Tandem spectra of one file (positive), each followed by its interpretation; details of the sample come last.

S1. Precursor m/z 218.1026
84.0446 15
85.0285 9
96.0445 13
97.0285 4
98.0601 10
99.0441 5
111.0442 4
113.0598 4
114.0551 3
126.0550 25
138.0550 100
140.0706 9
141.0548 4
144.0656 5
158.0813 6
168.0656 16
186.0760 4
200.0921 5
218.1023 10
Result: The ion is C9H16NO5+. RT 0.9 min.
Peak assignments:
- 218.1023 precursor
- 200.0921 C9H14NO4+ (H2O lost)
- 168.0656 C8H10NO3+ (CH6O2 lost)
- 158.0813 C7H12NO3+ (C2H4O2 lost)
- 144.0656 C6H10NO3+ (C3H6O2 lost)
- 140.0706 C7H10NO2+ (C2H6O3 lost)
- 138.0550 C7H8NO2+ (C2H8O3 lost)
- 126.0550 C6H8NO2+ (C3H8O3 lost)
- 99.0441 C5H7O2+ (C4H9NO3 lost)
- 98.0601 C5H8NO+ (C4H8O4 lost)
- 97.0285 C5H5O2+ (C4H11NO3 lost)
- 96.0445 C5H6NO+ (C4H10O4 lost)
- 85.0285 C4H5O2+ (C5H11NO3 lost)
- 84.0446 C4H6NO+ (C5H10O4 lost)

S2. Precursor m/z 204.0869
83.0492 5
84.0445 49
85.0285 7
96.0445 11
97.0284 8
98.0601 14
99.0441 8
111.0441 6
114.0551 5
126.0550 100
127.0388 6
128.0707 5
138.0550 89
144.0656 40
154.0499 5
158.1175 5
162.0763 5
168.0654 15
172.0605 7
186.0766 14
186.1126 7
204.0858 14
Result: The ion is C8H14NO5+. Possibly formed in the source. RT 0.9 min.
Peak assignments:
- 204.0858 precursor
- 186.0766 C8H12NO4+ (H2O lost)
- 172.0605 C7H10NO4+ (CH4O lost)
- 168.0654 C8H10NO3+ (2 H2O lost)
- 162.0763 C6H12NO4+ (C2H2O lost)
- 154.0499 C7H8NO3+ (CH6O2 lost)
- 144.0656 C6H10NO3+ (C2H4O2 lost)
- 138.0550 C7H8NO2+ (CH6O3 lost)
- 128.0707 C6H10NO2+ (C2H4O3 lost)
- 127.0388 C6H7O3+ (C2H7NO2 lost)
- 126.0550 C6H8NO2+ (C2H6O3 lost)
- 114.0551 C5H8NO2+ (C3H6O3 lost)
- 111.0441 C6H7O2+ (C2H7NO3 lost)
- 99.0441 C5H7O2+ (C3H7NO3 lost)
- 98.0601 C5H8NO+ (C3H6O4 lost)
- 97.0284 C5H5O2+ (C3H9NO3 lost)
- 96.0445 C5H6NO+ (C3H8O4 lost)
- 85.0285 C4H5O2+ (C4H9NO3 lost)
- 84.0445 C4H6NO+ (C4H8O4 lost)
- 83.0492 C5H7O+ (C3H7NO4 lost)

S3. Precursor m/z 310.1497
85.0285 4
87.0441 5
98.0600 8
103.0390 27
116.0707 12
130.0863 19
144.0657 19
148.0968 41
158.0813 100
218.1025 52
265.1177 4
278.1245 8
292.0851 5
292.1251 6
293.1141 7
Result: Likely formula C12H23NO8 ([M+H]+, ion C12H24NO8+). RT 1.0 min.
Peak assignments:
- 278.1245 C11H20NO7+ (CH4O lost)
- 218.1025 C9H16NO5+ (C3H8O3 lost)
- 158.0813 C7H12NO3+ (C5H12O5 lost)
- 148.0968 C6H14NO3+ (C6H10O5 lost)
- 144.0657 C6H10NO3+ (C6H14O5 lost)
- 130.0863 C6H12NO2+ (C6H12O6 lost)
- 116.0707 C5H10NO2+ (C7H14O6 lost)
- 103.0390 C4H7O3+
- 98.0600 C5H8NO+
- 87.0441 C4H7O2+
Possible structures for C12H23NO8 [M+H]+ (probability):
- COC1OC(CC2(CO)NCC(O)C2O)C(O)C(O)C1O 7%
- COC1OC(CN2CC(O)C(O)C2CO)C(O)C(O)C1O 5%
- something else 88%

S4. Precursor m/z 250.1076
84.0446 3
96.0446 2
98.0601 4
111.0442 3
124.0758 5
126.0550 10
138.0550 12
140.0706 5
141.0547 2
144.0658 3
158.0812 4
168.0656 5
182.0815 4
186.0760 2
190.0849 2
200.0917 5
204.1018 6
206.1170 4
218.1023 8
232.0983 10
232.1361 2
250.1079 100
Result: The ion is C13H16NO4+. RT 1.0 min.
Peak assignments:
- 250.1079 precursor
- 206.1170 C12H16NO2+ (CO2 lost)
- 204.1018 C12H14NO2+ (CH2O2 lost)
- 200.0917 C9H14NO4+ (C4H2 lost)
- 186.0760 C8H12NO4+ (C5H4 lost)
- 182.0815 C9H12NO3+ (C4H4O lost)
- 168.0656 C8H10NO3+ (C5H6O lost)
- 158.0812 C7H12NO3+ (C6H4O lost)
- 144.0658 C6H10NO3+ (C7H6O lost)
- 141.0547 C7H9O3+ (C6H7NO lost)
- 140.0706 C7H10NO2+ (C6H6O2 lost)
- 138.0550 C7H8NO2+ (C6H8O2 lost)
- 126.0550 C6H8NO2+ (C7H8O2 lost)
- 124.0758 C7H10NO+ (C6H6O3 lost)
- 111.0442 C6H7O2+ (C7H9NO2 lost)
- 98.0601 C5H8NO+ (C8H8O3 lost)
- 96.0446 C5H6NO+ (C8H10O3 lost)
- 84.0446 C4H6NO+ (C9H10O3 lost)

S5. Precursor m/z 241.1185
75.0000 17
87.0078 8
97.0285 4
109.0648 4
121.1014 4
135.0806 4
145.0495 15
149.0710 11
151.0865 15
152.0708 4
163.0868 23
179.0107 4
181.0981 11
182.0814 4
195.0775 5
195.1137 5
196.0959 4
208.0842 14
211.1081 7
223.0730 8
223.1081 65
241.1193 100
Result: Ion formula probably C11H17N2O4+. RT 1.0 min.
Peak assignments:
- 241.1193 precursor
- 223.1081 C11H15N2O3+ (H2O lost)
- 211.1081 C10H15N2O3+ (CH2O lost)
- 208.0842 C10H12N2O3+•
- 195.1137 C10H15N2O2+ (CH2O2 lost)
- 195.0775 C9H11N2O3+ (C2H6O lost)
- 182.0814 C9H12NO3+ (C2H5NO lost)
- 181.0981 C9H13N2O2+ (C2H4O2 lost)
- 163.0868 C9H11N2O+ (C2H6O3 lost)
- 152.0708 C8H10NO2+ (C3H7NO2 lost)
- 151.0865 C8H11N2O+ (C3H6O3 lost)
- 149.0710 C8H9N2O+ (C3H8O3 lost)
- 145.0495 C6H9O4+ (C5H8N2 lost)
- 135.0806 C9H11O+ (C2H6N2O3 lost)
- 121.1014 C9H13+ (C2H4N2O4 lost)
- 109.0648 C7H9O+ (C4H8N2O3 lost)
- 97.0285 C5H5O2+ (C6H12N2O2 lost)
- 87.0078 C3H3O3+ (C8H14N2O lost)

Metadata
Source given for the study: environmental samples
Instrument: Q Exactive
Material: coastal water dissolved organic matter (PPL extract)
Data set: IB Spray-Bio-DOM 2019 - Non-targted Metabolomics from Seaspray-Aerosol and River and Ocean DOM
